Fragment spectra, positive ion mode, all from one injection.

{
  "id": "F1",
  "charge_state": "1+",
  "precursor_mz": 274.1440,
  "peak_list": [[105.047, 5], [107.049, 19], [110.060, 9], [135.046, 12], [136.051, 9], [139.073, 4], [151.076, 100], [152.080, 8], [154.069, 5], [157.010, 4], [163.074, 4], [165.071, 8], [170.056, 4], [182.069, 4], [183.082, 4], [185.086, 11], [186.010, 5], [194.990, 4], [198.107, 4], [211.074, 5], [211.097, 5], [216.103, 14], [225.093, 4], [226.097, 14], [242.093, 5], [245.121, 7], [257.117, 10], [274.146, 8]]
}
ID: Ion formula C16H20NO3+; adduct and structure open. Confidence 0.95. tR 2.0 min.

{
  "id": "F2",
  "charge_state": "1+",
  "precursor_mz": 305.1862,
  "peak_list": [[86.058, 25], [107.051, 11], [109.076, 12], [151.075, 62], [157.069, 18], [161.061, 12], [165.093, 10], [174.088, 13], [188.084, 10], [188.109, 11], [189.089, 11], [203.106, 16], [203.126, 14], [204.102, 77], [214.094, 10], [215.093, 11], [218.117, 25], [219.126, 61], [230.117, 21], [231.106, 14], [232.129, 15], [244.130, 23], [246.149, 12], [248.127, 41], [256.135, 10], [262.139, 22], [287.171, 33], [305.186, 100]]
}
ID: Ion formula C17H25N2O3+; adduct and structure open. Confidence 0.96. tR 2.1 min.
Structure candidates for C17H21NO3 [M+NH4]+, most likely first: COc1ccc(C23CCC(=O)C=C2N(C)CC3)cc1OC (30%); not listed (70%)

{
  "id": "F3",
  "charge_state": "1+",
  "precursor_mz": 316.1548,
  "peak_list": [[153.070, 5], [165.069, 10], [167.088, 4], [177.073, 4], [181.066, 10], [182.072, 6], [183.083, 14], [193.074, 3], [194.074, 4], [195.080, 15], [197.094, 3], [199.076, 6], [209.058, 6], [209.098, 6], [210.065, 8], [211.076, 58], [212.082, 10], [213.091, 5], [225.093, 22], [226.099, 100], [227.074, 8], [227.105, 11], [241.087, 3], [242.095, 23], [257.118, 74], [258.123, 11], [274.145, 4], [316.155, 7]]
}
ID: Ion formula C18H22NO4+; adduct and structure open. Confidence 0.97. tR 2.6 min.

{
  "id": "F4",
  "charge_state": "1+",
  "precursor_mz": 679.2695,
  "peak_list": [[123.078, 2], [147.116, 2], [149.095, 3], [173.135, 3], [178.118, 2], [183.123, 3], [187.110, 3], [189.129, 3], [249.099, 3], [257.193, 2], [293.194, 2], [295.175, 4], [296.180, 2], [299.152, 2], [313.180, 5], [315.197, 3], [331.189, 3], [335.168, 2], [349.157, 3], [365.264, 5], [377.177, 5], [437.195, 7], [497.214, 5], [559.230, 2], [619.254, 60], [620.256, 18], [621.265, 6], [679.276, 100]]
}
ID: C35H44NaO12+; most likely C35H44O12 as [M+Na]+. No structure assigned. Confidence 0.92. tR 3.8 min.

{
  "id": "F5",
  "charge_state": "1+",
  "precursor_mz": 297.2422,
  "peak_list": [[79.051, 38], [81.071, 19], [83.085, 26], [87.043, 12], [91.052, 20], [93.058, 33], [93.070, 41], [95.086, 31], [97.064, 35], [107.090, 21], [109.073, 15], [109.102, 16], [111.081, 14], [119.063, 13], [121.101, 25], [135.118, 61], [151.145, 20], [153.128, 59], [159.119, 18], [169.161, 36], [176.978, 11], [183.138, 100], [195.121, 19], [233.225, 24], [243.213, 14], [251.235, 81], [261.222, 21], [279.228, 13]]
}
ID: Ion formula C18H33O3+; adduct and structure open. Confidence 0.99. tR 4.2 min.

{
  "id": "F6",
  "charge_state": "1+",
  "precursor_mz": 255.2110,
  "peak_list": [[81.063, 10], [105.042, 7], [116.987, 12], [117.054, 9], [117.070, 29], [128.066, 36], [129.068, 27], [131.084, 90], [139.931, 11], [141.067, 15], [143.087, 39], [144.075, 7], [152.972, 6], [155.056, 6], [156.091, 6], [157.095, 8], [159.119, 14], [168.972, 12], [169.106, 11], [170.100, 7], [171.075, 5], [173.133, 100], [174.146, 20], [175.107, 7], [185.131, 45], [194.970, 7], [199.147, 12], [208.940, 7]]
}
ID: Ion formula C19H27+; adduct and structure open. Confidence 0.99. tR 4.2 min.
Structure candidates, most likely first: 18-Norabieta-8,11,13-trien-4-ol, CC(C)c1ccc2c(c1)CCC1C(C)(O)CCCC21C as [M+H-H2O]+ (30%); CC1=CCCC2(C)c3ccc(C(C)C)cc3CCC12 as [M+H]+ (in silico) (6%); CC1=CCC2(C)c3ccc(C(C)C)cc3CCC2C1 as [M+H]+ (4%); not listed (60%)

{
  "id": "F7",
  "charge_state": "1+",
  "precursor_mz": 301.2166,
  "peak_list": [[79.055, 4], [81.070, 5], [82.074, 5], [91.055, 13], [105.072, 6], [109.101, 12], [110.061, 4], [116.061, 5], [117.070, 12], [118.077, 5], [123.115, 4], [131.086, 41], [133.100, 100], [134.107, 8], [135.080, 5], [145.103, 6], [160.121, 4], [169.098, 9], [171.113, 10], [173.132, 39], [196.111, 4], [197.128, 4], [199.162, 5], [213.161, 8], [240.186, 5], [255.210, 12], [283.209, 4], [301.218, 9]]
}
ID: Ion formula C20H29O2+; adduct and structure open. Class: Prenol lipids. Confidence 1.00. tR 4.3 min.

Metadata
MS platform: Maxis II HD Bruker q-TOF
Run details: run type: standard
Title: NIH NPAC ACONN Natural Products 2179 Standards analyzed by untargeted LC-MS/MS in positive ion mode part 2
